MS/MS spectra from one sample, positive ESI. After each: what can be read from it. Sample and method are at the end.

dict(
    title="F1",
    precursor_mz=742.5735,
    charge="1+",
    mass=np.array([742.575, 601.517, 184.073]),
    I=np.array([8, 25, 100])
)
ether phosphatidylcholine; PC O-34:3; C42H80NO7P; [M+H]+.
Peak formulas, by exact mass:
- m/z 184.073 C5H15NO4P+
- m/z 601.517 C39H69O4+ (C3H12NO3P lost)
- m/z 742.575 precursor

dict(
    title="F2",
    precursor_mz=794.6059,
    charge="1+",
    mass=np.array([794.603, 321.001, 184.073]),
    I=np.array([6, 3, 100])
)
Lipid: PC O-38:5 (C46H84NO7P, [M+H]+).
Peak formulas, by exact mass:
- m/z 184.073 C5H15NO4P+
- m/z 794.603 precursor

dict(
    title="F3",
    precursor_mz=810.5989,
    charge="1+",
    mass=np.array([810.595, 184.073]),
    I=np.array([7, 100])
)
Likely formula C46H84NO8P ([M+H]+, ion C46H85NO8P+). Class: Glycerophospholipids.
Peak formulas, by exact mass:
- m/z 184.073 C5H15NO4P+
- m/z 810.595 precursor

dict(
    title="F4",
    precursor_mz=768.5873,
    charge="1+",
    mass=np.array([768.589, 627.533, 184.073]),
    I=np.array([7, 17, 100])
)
Lipid: PC O-36:4 (C44H82NO7P, [M+H]+).
Peak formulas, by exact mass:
- m/z 184.073 C5H15NO4P+
- m/z 627.533 C41H71O4+ (C3H12NO3P lost)
- m/z 768.589 precursor

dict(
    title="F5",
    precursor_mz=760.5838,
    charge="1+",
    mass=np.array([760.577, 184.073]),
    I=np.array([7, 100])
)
Likely formula C42H82NO8P ([M+H]+, ion C42H83NO8P+). Class: Glycerophospholipids.
Peak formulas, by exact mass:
- m/z 184.073 C5H15NO4P+
- m/z 760.577 precursor

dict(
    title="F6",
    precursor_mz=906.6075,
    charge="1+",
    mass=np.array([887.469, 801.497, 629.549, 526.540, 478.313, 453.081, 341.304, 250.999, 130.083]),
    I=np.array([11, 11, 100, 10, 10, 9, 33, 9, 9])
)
Level 3: PI 38:3 | C47H85O13P | [M+NH4]+. Sum composition; the individual chains are not resolved.
Peak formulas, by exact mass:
- m/z 341.304 C21H41O3+
- m/z 629.549 C41H73O4+

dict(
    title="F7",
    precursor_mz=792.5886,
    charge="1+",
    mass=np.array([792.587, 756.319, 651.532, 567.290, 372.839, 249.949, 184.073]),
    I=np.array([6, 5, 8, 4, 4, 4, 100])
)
[M+H]+ of PC O-38:6, C46H82NO7P (rule-based lipid annotation).
Peak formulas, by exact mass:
- m/z 184.073 C5H15NO4P+
- m/z 792.587 precursor

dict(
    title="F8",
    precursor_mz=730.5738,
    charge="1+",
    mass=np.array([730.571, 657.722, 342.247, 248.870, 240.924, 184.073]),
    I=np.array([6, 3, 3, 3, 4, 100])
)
Ion formula C41H81NO7P+; adduct and structure open. Class: Glycerophospholipids.
Peak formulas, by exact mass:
- m/z 184.073 C5H15NO4P+
- m/z 730.571 precursor

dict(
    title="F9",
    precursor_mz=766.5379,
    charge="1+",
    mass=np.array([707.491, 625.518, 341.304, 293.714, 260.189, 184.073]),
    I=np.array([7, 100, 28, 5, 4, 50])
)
Ion formula C43H77NO8P+; adduct and structure open. Class: Glycerophospholipids.
Peak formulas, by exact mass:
- m/z 184.073 C5H15NO4P+
- m/z 341.304 C21H41O3+
- m/z 625.518 C41H69O4+ (C2H8NO4P lost)

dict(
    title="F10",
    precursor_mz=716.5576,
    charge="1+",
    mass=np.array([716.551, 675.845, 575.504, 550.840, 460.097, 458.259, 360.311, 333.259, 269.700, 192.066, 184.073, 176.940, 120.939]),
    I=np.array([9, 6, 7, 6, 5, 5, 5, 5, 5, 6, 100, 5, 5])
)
ether phosphatidylcholine; PC O-32:2; C40H78NO7P; [M+H]+.
Peak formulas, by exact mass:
- m/z 184.073 C5H15NO4P+
- m/z 360.311 C20H42NO4+
- m/z 575.504 C37H67O4+ (C3H12NO3P lost)
- m/z 716.551 precursor

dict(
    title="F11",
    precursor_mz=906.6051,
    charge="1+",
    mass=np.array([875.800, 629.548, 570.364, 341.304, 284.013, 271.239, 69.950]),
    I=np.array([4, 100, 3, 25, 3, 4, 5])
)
Lipid: PI 38:3 (C47H85O13P, [M+NH4]+). Only the total of carbons and double bonds is known.
Peak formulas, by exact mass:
- m/z 341.304 C21H41O3+
- m/z 629.548 C41H73O4+

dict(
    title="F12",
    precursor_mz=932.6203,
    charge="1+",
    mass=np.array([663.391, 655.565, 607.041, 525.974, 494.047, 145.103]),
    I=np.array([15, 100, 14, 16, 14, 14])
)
Lipid: PI 40:4 (C49H87O13P, [M+NH4]+).
Peak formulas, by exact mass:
- m/z 655.565 C43H75O4+

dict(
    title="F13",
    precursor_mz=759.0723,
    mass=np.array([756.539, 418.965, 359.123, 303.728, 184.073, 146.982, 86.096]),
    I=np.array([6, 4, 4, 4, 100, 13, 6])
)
No confident match or formula.

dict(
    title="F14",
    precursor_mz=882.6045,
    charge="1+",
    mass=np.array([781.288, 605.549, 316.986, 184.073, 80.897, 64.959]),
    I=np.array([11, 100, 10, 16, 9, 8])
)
PI 36:1, C45H85O13P, [M+NH4]+; phosphatidylinositol by its class-specific fragments.
Peak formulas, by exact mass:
- m/z 605.549 C39H73O4+

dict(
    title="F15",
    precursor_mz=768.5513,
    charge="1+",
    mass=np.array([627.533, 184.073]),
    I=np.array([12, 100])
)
Ion formula C43H79NO8P+; adduct and structure open. Class: Glycerophospholipids.
Peak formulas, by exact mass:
- m/z 184.073 C5H15NO4P+
- m/z 627.533 C41H71O4+ (C2H8NO4P lost)

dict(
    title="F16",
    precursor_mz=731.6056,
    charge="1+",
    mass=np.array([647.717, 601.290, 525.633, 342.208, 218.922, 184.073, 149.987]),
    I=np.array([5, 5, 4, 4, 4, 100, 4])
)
Fragments are those of a sphingomyelin. Mass fits SM 36:1;O2, C41H83N2O6P, as [M+H]+.
Peak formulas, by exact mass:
- m/z 184.073 C5H15NO4P+

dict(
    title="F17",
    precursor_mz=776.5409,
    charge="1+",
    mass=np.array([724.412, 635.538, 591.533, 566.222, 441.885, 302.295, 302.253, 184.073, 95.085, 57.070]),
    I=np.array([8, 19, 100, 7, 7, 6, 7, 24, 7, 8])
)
PS 35:1, C41H78NO10P, [M+H]+; phosphatidylserine by its class-specific fragments.
Peak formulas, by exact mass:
- m/z 57.070 C4H9+
- m/z 95.085 C7H11+
- m/z 591.533 C38H71O4+ (C3H8NO6P lost)

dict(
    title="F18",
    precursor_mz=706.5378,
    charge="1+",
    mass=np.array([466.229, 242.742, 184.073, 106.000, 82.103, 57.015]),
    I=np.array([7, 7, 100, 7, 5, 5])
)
Level 3: PC 30:0 | C38H76NO8P | [M+H]+. Sum composition; the individual chains are not resolved.
Peak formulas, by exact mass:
- m/z 184.073 C5H15NO4P+

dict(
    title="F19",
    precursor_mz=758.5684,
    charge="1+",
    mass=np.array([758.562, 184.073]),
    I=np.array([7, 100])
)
Fragments are those of a phosphatidylcholine. Mass fits PC 34:2, C42H80NO8P, as [M+H]+.
Peak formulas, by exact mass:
- m/z 184.073 C5H15NO4P+
- m/z 758.562 precursor

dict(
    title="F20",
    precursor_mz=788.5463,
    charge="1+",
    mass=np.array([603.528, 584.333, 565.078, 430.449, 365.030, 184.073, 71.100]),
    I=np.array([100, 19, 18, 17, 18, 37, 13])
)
phosphatidylserine; PS 36:2; C42H78NO10P; [M+H]+.

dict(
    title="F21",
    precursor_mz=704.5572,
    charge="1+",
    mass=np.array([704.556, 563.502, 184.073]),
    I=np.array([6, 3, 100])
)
Level 3: PC O-31:1 | C39H78NO7P | [M+H]+.
Peak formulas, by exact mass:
- m/z 184.073 C5H15NO4P+
- m/z 704.556 precursor

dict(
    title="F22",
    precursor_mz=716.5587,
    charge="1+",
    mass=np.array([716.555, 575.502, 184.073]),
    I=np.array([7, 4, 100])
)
Likely formula C40H78NO7P ([M+H]+, ion C40H79NO7P+). Class: Glycerophospholipids.
Peak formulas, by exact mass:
- m/z 184.073 C5H15NO4P+
- m/z 716.555 precursor

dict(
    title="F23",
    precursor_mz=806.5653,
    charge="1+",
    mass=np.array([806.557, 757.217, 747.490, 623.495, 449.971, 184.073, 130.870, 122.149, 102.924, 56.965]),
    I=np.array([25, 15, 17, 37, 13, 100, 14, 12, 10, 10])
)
Ion formula C44H82NNaO8P+; adduct and structure open. Class: Glycerophospholipids. This ion alone may not settle the call.
Peak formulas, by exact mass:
- m/z 747.490 C41H73NaO8P+ (C3H9N lost)
- m/z 806.557 precursor

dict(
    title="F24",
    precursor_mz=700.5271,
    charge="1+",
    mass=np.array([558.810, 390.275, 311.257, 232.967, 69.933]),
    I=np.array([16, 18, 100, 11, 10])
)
Ion formula C39H75NO7P+; adduct and structure open. Class: Glycerophospholipids.
Peak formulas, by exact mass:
- m/z 311.257 C19H35O3+
- m/z 390.275 C20H41NO4P+

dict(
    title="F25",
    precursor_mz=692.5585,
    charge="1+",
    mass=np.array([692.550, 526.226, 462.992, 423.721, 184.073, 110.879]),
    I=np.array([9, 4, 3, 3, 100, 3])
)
ether phosphatidylcholine; PC O-30:0; C38H78NO7P; [M+H]+.
Peak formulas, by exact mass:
- m/z 184.073 C5H15NO4P+
- m/z 692.550 precursor

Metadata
Organism or sample type: Homo sapiens
Instrument: Thermo Q Exactive Orbitrap
Strain: CWR22res
Genotype: THEM6 overexpression
Material: prostate cancer cells
Extract: butanol-methanol 1:1
Sample metadata: chromatography: Reversed phase; Acquity CSH C18 (100 x 2.1mm, 1.7um); condition: CWR22res_T6_OE
Title: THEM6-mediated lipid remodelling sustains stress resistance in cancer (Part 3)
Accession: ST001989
